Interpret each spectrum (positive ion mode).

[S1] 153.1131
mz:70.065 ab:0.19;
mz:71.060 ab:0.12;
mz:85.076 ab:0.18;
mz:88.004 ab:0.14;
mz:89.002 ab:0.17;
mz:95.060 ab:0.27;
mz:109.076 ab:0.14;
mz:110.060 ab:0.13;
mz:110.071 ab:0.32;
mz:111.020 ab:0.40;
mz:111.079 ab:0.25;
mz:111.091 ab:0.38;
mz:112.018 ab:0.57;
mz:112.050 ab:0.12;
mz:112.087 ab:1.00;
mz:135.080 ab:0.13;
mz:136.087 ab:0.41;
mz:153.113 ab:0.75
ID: Peaks explained: 136.087 C7H10N3+, 112.087 C5H10N3+. The ion is C7H13N4+. tR 653 s.

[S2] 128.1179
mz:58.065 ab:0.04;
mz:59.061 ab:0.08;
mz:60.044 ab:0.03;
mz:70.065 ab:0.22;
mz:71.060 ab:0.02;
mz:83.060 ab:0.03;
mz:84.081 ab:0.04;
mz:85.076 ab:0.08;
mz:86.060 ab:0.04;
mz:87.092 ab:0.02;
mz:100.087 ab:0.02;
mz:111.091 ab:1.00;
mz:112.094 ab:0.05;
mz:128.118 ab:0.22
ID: Main product ions: 111.091 C6H11N2+, 85.076 C4H9N2+, 70.065 C4H8N+, 59.061 C2H7N2+. The ion is C6H14N3+. tR 656 s.
Chance of each structure for C6H13N3 [M+H]+: 2-(2-methyl-4,5-dihydroimidazol-1-yl)ethanamine, CC1=NCCN1CCN 0.10; none of these 0.90

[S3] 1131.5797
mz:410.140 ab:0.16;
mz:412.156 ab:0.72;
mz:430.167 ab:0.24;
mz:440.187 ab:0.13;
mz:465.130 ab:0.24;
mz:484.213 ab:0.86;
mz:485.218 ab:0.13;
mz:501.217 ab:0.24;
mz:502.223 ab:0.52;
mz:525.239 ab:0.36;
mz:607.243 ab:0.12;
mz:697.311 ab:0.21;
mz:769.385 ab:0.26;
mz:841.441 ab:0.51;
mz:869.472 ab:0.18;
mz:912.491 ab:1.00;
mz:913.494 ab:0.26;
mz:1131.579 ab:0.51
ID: No confident match or formula. tR 657 s.

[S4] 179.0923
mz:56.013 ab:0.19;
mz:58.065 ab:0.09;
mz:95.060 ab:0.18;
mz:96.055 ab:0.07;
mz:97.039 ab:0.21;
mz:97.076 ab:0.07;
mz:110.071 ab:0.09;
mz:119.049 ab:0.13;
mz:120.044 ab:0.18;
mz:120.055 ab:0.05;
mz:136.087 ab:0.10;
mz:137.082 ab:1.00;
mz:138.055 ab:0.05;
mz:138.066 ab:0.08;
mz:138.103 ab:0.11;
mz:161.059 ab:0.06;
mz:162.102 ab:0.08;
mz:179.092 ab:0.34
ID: Fragment formulas: 137.082 C6H9N4+, 97.039 C4H5N2O+, 56.013 C2H2NO+. Ion formula probably C8H11N4O+. tR 658 s.

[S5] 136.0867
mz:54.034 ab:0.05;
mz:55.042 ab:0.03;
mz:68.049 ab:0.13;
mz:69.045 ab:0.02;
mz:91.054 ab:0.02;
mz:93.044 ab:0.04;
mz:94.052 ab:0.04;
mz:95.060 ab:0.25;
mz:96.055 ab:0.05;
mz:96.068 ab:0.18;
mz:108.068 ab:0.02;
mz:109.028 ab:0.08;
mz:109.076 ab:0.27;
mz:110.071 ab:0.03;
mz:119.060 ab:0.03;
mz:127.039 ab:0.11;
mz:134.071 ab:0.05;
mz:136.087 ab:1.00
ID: Fragment formulas: 109.076 C6H9N2+, 96.055 C4H6N3+, 95.060 C5H7N2+, 93.044 C5H5N2+, 68.049 C4H6N+, 54.034 C3H4N+. The ion is C7H10N3+. tR 660 s.

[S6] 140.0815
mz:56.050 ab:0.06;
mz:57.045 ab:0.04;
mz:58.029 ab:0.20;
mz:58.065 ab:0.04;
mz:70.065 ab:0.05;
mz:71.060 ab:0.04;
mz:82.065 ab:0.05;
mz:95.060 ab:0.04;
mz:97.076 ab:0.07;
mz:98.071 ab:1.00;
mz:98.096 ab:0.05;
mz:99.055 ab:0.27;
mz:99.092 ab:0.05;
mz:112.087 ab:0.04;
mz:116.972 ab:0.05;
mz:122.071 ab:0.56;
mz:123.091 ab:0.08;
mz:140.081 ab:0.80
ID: Main product ions: 122.071 C6H8N3+, 98.071 C4H8N3+. Ion C6H10N3O+, likely [M+H]+ of C6H9N3O; structure open. tR 663 s.

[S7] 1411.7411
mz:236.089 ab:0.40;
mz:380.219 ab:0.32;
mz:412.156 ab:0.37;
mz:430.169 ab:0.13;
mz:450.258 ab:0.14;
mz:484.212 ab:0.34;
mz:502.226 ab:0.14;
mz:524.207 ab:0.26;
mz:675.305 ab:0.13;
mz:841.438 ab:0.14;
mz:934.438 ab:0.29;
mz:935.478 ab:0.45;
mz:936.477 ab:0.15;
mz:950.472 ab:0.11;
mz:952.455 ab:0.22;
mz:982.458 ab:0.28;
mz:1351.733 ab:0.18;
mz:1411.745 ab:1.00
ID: No confident match or formula. tR 665 s.

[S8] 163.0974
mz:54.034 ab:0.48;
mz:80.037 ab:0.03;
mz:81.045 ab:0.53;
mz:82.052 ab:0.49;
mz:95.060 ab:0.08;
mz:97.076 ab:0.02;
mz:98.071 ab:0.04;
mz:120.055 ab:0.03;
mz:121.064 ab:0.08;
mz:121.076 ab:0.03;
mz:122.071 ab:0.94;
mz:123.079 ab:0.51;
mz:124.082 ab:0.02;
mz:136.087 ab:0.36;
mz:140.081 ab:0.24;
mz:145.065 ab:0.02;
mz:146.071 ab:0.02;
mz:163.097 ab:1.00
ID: Main product ions: 136.087 C7H10N3+, 122.071 C6H8N3+, 81.045 C4H5N2+, 54.034 C3H4N+. The ion is C8H11N4+. tR 667 s.

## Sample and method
Organism or sample type: Alternaria
Instrument: Q Exactive
Material: fungal culture extract
Time: 3 weeks
Extract: ethyl acetate
Method: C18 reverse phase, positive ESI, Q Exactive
Title: Chemical and Genetic Fungal Diversity
MassIVE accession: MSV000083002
